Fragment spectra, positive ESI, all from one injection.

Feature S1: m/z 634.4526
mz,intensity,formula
617.4268,12,C33H61O10+
291.2320,38,C19H31O2+
247.2057,23,C17H27O+
177.1123,20,C8H17O4+
171.1493,16,
165.0911,15,C10H13O2+
154.1227,21,C9H16NO+
149.0962,15,C10H13O+
147.0804,13,C10H11O+
133.0860,70,C6H13O3+
121.0648,24,C8H9O+
89.0598,100,C4H9O2+
87.0442,18,C4H7O2+
85.1013,18,C6H13+
Result: The ion is C33H64NO10+. Eluted at 10.8 min.

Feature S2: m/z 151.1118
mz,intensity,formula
151.1118,100,precursor
136.0883,22,C9H12O+•
135.0806,1,
133.1012,30,C10H13+
123.1168,7,C9H15+
121.0648,2,C8H9O+
109.1012,5,C8H13+
107.0855,1,C8H11+
105.0699,5,C8H9+
95.0856,1,
93.0699,1,
91.0542,1,C7H7+
81.0701,5,C6H9+
Result: The ion is C10H15O+. Eluted at 7.9 min.

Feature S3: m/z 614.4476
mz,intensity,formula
233.1750,4,C12H25O4+
175.1330,11,C9H19O3+
173.1177,4,
117.0911,25,C6H13O2+
115.0754,100,C6H11O2+
99.0805,5,C6H11O+
97.0649,25,C6H9O+
87.0442,5,C4H7O2+
Result: Likely formula C30H60O11 ([M+NH4]+, ion C30H64NO11+). Eluted at 9.5 min.
Ranked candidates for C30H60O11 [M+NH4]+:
0.14 CC(O)COC(C)COC(C)COC(C)COC(C)COC(C)COC(C)COC(C)COC(C)COCC1CO1 (in silico)
0.03 CC(CO)OCC(C)OCC(C)OCC(C)OCC(C)OCC(C)OCC(C)OCC(C)OCC(C)OCC1CO1 (in silico)
0.83 other

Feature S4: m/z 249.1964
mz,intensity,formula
249.1967,100,precursor
231.1388,16,
221.2014,11,C14H25N2+
207.1404,11,
203.1434,17,C14H19O+
189.1276,12,C13H17O+
177.0909,13,
175.0580,7,
163.0578,7,
126.0914,18,C7H12NO+
114.0915,10,C6H12NO+
111.0442,8,
98.0965,13,C6H12N+
87.0442,14,
Result: The ion is C15H25N2O+. This ion alone may not settle the call. Eluted at 8.9 min.

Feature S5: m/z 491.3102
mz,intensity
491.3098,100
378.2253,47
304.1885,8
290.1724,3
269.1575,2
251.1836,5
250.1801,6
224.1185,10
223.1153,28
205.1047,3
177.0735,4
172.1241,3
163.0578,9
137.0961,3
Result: Unknown. Eluted at 8.0 min.

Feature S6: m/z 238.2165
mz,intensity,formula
238.2165,100,precursor
210.2216,8,C14H28N+
126.0913,55,C7H12NO+
114.0913,9,C6H12NO+
98.0964,32,C6H12N+
96.0807,9,C6H10N+
84.0809,3,C5H10N+
83.0856,3,C6H11+
Result: The ion is C15H28NO+. Eluted at 10.7 min.

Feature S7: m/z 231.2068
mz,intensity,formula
231.2074,22,precursor
214.1802,4,
213.1276,6,
189.1276,4,
185.1327,4,
173.0963,5,
171.1169,3,
156.1385,100,C9H18NO+
130.1591,5,C8H20N+
119.0856,6,C9H11+
100.0757,11,C5H10NO+
Result: Likely formula C12H26N2O2 ([M+H]+, ion C12H27N2O2+). Eluted at 7.7 min.
Ranked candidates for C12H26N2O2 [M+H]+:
0.10 1,1-dibutyl-3-(3-hydroxypropyl)urea, CCCCN(CCCC)C(=O)NCCCO
0.90 other

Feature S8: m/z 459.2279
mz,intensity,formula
266.1176,8,C17H16NO2+
238.1227,35,C16H16NO+
194.1175,39,C11H16NO2+
177.0910,8,C11H13O2+
134.0964,19,C9H12N+
119.0491,100,C8H7O+
117.0699,24,C9H9+
91.0542,10,C7H7+
Result: Likely formula C28H30N2O4 ([M+H]+, ion C28H31N2O4+). Likely class: Carboxylic acids and derivatives. Eluted at 9.9 min.
Ranked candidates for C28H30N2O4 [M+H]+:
0.17 CC(=O)OCC(Cc1ccccc1)NC(=O)C(Cc1ccccc1)NC(=O)c1ccc(C)cc1 (in silico)
0.83 other

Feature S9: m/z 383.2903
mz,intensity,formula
383.2896,10,precursor
365.2801,9,C21H37N2O3+
347.2695,11,C21H35N2O2+
250.1259,7,
213.1963,31,C12H25N2O+
196.1697,100,C12H22NO+
195.1856,7,C12H23N2+
192.1384,37,C12H18NO+
171.1493,22,C9H19N2O+
170.1177,5,C9H16NO2+
154.1228,33,C9H16NO+
119.0492,11,C8H7O+
109.1013,5,C8H13+
95.0856,5,C7H11+
Result: The ion is C21H39N2O4+. Eluted at 8.1 min.

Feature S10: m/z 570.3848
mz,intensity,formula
283.1753,23,C12H27O7+
241.1797,20,C14H25O3+
199.1327,15,C11H19O3+
183.1384,19,C11H19O2+
177.1124,27,C8H17O4+
174.1854,13,C10H24NO+
171.1494,44,
157.1226,22,C9H17O2+
154.1228,49,C9H16NO+
139.1118,23,C9H15O+
133.0860,69,C6H13O3+
99.0805,23,C6H11O+
89.0598,100,C4H9O2+
87.0442,22,C4H7O2+
Result: The ion is C27H56NO11+. Eluted at 8.6 min.

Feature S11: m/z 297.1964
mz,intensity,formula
297.1959,100,precursor
279.2538,35,
253.1341,20,C16H17N2O+
176.1072,27,C11H14NO+
148.0758,48,C9H10NO+
127.0949,34,
126.0914,77,C7H12NO+
115.0947,31,
114.0914,66,C6H12NO+
109.1012,36,C8H13+
98.0965,44,C6H12N+
95.0856,51,C7H11+
83.0857,19,C6H11+
81.0701,30,C6H9+
Result: Likely formula C19H24N2O ([M+H]+, ion C19H25N2O+). Likely class: Benzene and substituted derivatives. Eluted at 10.0 min.

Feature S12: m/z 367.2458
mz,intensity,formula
367.2470,100,precursor
195.1380,10,C12H19O2+
191.1429,13,C13H19O+
191.1068,13,C12H15O2+
173.1326,12,C13H17+
163.1119,15,C11H15O+
149.0962,23,C10H13O+
133.1012,12,C10H13+
131.0855,9,C10H11+
123.0804,11,C8H11O+
121.1012,9,C9H13+
119.0856,18,C9H11+
109.1012,10,C8H13+
107.0855,12,C8H11+
Result: The ion is C19H36NaO5+. This ion alone may not settle the call. Eluted at 9.7 min.

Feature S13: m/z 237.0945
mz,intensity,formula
237.0941,31,precursor
219.1744,21,
219.1387,16,
191.0893,22,C12H15S+
176.0655,24,C11H12S+•
163.0754,66,C10H11O2+
151.1118,15,C10H15O+
135.1169,20,C10H15+
121.1012,21,C9H13+
119.0492,52,C8H7O+
109.0649,17,C7H9O+
107.0855,15,C8H11+
105.0335,100,C7H5O+
97.0649,15,C6H9O+
Result: The ion is C13H17O2S+. Eluted at 7.9 min.

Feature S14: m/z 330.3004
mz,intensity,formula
312.2901,100,C19H38NO2+
280.2636,86,C18H34NO+
263.2371,58,C18H31O+
245.2265,53,C18H29+
161.1325,20,C12H17+
147.1168,22,C11H15+
133.1013,26,C10H13+
123.1169,22,C9H15+
121.1013,21,C9H13+
109.1012,46,C8H13+
97.1012,39,C7H13+
95.0856,72,C7H11+
83.0857,47,C6H11+
81.0701,63,C6H9+
Result: The ion is C19H40NO3+. Eluted at 10.3 min.

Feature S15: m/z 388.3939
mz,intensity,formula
370.3484,7,
296.3375,60,
113.0597,4,
109.1014,4,C8H13+
95.0855,6,C7H11+
91.0543,100,C7H7+
81.0701,5,C6H9+
Result: N-Benzyldimethylstearyl ammonium, CCCCCCCCCCCCCCCCCC[N+](C)(C)Cc1ccccc1 or a close isomer (C27H50N, [M]+). Likely class: Benzene and substituted derivatives. Eluted at 10.6 min.
Ranked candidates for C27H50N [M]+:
0.94 N-Benzyldimethylstearyl ammonium, CCCCCCCCCCCCCCCCCC[N+](C)(C)Cc1ccccc1
0.06 other

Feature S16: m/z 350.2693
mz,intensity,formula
332.2639,25,
237.1852,56,C15H25O2+
219.1746,59,C15H23O+
201.1639,100,C15H21+
161.1326,77,C12H17+
159.1171,27,C12H15+
145.1014,25,C11H13+
123.1169,25,C9H15+
121.1012,30,C9H13+
114.0914,83,
107.0856,33,C8H11+
95.0856,29,C7H11+
93.0699,26,C7H9+
81.0701,28,C6H9+
Result: The ion is C21H36NO3+. Eluted at 10.0 min.

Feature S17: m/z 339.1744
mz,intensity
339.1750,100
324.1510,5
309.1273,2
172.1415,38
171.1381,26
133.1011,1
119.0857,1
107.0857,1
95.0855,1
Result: No annotation. Eluted at 8.9 min.

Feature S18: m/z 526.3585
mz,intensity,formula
241.1800,27,C14H25O3+
239.1492,26,C10H23O6+
221.1384,10,C10H21O5+
201.1486,19,C11H21O3+
199.1325,12,C11H19O3+
183.1381,16,C11H19O2+
177.1125,12,C8H17O4+
157.1225,25,C9H17O2+
154.1228,13,C9H16NO+
139.1119,36,C9H15O+
133.0860,100,C6H13O3+
99.0805,22,C6H11O+
89.0598,85,C4H9O2+
87.0442,16,C4H7O2+
Result: Likely formula C25H48O10 ([M+NH4]+, ion C25H52NO10+). Eluted at 8.2 min.

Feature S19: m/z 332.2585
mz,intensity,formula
332.2598,36,precursor
201.1637,21,C15H21+
175.1481,15,C13H19+
161.1324,29,C12H17+
152.1069,65,C9H14NO+
140.1069,100,C8H14NO+
135.1167,24,C10H15+
126.0913,24,C7H12NO+
119.0855,29,C9H11+
114.0913,66,C6H12NO+
112.1120,19,C7H14N+
107.0855,18,C8H11+
96.0807,15,C6H10N+
93.0699,26,C7H9+
Result: Likely formula C21H33NO2 ([M+H]+, ion C21H34NO2+). Eluted at 10.4 min.

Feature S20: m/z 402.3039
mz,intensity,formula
340.2671,57,C20H38NOS+
280.2637,87,C18H34NO+
263.2371,100,C18H31O+
245.2266,89,
147.1169,31,C11H15+
133.1013,39,C10H13+
123.1169,33,C9H15+
121.1012,41,C9H13+
109.1013,67,C8H13+
107.0856,30,C8H11+
97.1012,35,C7H13+
95.0856,95,C7H11+
83.0857,38,C6H11+
81.0701,82,C6H9+
Result: Formula C22H43NO3S ([M+H]+), rings plus double bonds: 2. No structure assigned. Eluted at 10.0 min.

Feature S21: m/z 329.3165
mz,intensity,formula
329.3164,29,precursor
200.1645,37,C11H22NO2+
156.1748,100,C10H22N+
114.1278,7,C7H16N+
100.1121,6,C6H14N+
Result: Likely formula C19H40N2O2 ([M+H]+, ion C19H41N2O2+). Likely class: Carboxylic acids and derivatives. Eluted at 8.9 min.

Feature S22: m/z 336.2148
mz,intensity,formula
336.2145,73,precursor
304.1887,100,C16H27NNaO3+
243.1591,7,C13H23O4+
207.1381,13,C13H19O2+
194.1541,4,C12H20NO+
163.1119,4,
130.1591,5,C8H20N+
114.0930,6,
83.0508,4,
Result: The ion is C17H31NNaO4+. This ion alone may not settle the call. Eluted at 8.7 min.

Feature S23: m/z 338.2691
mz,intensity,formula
320.2945,4,
306.2430,100,C19H32NO2+
278.2481,9,C18H32NO+
193.1588,36,C13H21O+
126.0914,27,C7H12NO+
114.0915,19,C6H12NO+
109.1012,7,C8H13+
98.0965,20,C6H12N+
97.1011,3,
96.0809,8,C6H10N+
95.0856,8,C7H11+
83.0857,10,C6H11+
81.0701,6,C6H9+
Result: Likely formula C20H35NO3 ([M+H]+, ion C20H36NO3+). Eluted at 10.8 min.

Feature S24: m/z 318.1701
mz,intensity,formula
318.1692,4,precursor
237.1488,3,
219.1744,4,C15H23O+
201.1639,4,
163.0755,100,C10H11O2+
161.1326,4,C12H17+
115.0754,14,C6H11O2+
114.0913,4,
105.0335,58,C7H5O+
91.0543,3,
Result: The ion is C18H24NO4+. Eluted at 8.1 min.

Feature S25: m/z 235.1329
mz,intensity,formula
235.1328,8,precursor
217.1223,100,C14H17O2+
203.1064,4,
202.0987,7,
199.1116,5,C14H15O+
189.1273,33,C13H17O+
175.1117,7,C12H15O+
174.1038,5,
161.0960,15,C11H13O+
160.0882,20,
157.1012,8,C12H13+
142.0777,4,
131.0855,5,C10H11+
109.0648,5,C7H9O+
Result: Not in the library, but it fragments like Atractylenolide II (C=C1CCCC2(C)CC3OC(=O)C(C)=C3CC12) offset by +1.9793 = +O -CH2. Formula C14H18O3, [M+H]+. The formula is firmer than the structure. Eluted at 9.6 min.

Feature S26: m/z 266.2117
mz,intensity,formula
266.2117,100,precursor
248.2009,17,C16H26NO+
178.1226,4,C11H16NO+
164.1072,15,C10H14NO+
154.1227,3,
153.1275,16,C10H17O+
114.0914,87,C6H12NO+
96.0808,8,C6H10N+
Result: The ion is C16H28NO2+. Eluted at 10.0 min.

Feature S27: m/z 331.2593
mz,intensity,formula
313.2487,17,C17H33N2O3+
295.2271,8,
277.2164,6,
202.1074,3,
200.1646,20,C11H22NO2+
184.0970,7,
156.1385,100,C9H18NO+
130.1591,70,C8H20N+
123.1170,6,C9H15+
121.1012,4,C9H13+
114.0914,4,
100.0758,10,C5H10NO+
96.0809,6,C6H10N+
95.0856,5,C7H11+
Result: Likely formula C17H34N2O4 ([M+H]+, ion C17H35N2O4+). Eluted at 8.8 min.

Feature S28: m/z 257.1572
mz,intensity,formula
257.1566,100,precursor
181.1046,68,C11H17S+
149.1326,29,C11H17+
147.1169,40,C11H15+
141.0733,22,C8H13S+
135.1168,22,C10H15+
127.0577,45,C7H11S+
125.0420,44,C7H9S+
121.1013,22,C9H13+
115.0755,21,C6H11O2+
109.1013,25,C8H13+
107.0856,33,C8H11+
95.0856,24,C7H11+
93.0699,22,C7H9+
Result: The ion is C14H25O2S+. Eluted at 8.0 min.

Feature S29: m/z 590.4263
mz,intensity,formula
573.4001,15,C31H57O9+
291.2322,38,C19H31O2+
247.2057,18,C17H27O+
177.1124,18,
165.0911,19,C10H13O2+
159.1169,13,C12H15+
149.0962,20,C10H13O+
147.0805,16,C10H11O+
135.0805,14,C9H11O+
133.0860,72,
121.0648,35,C8H9O+
89.0598,100,
87.0442,11,C4H7O2+
85.1013,16,C6H13+
Result: The ion is C31H60NO9+. Likely class: Phenol ethers. Eluted at 10.8 min.

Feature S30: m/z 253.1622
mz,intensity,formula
253.1618,82,precursor
203.1796,100,C15H23+
161.1326,17,C12H17+
147.1169,41,C11H15+
135.1169,19,C10H15+
133.1012,30,C10H13+
125.0962,17,C8H13O+
121.1012,27,C9H13+
119.0856,21,C9H11+
109.1013,17,C8H13+
107.0856,31,C8H11+
105.0700,20,C8H9+
95.0856,18,C7H11+
93.0699,12,C7H9+
Result: Tentative composition C15H25OS+. Eluted at 9.7 min.

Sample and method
Source given for the study: environmental samples
Instrument: Q Exactive
Preparation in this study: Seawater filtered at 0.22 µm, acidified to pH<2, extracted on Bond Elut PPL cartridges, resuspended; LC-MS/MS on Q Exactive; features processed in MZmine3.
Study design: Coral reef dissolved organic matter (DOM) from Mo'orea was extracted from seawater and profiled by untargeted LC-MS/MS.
Setting: coral reef, Mo'orea
Method: Q Exactive LC-MS/MS, PPL extract
Material: seawater DOM (PPL extract)
Title: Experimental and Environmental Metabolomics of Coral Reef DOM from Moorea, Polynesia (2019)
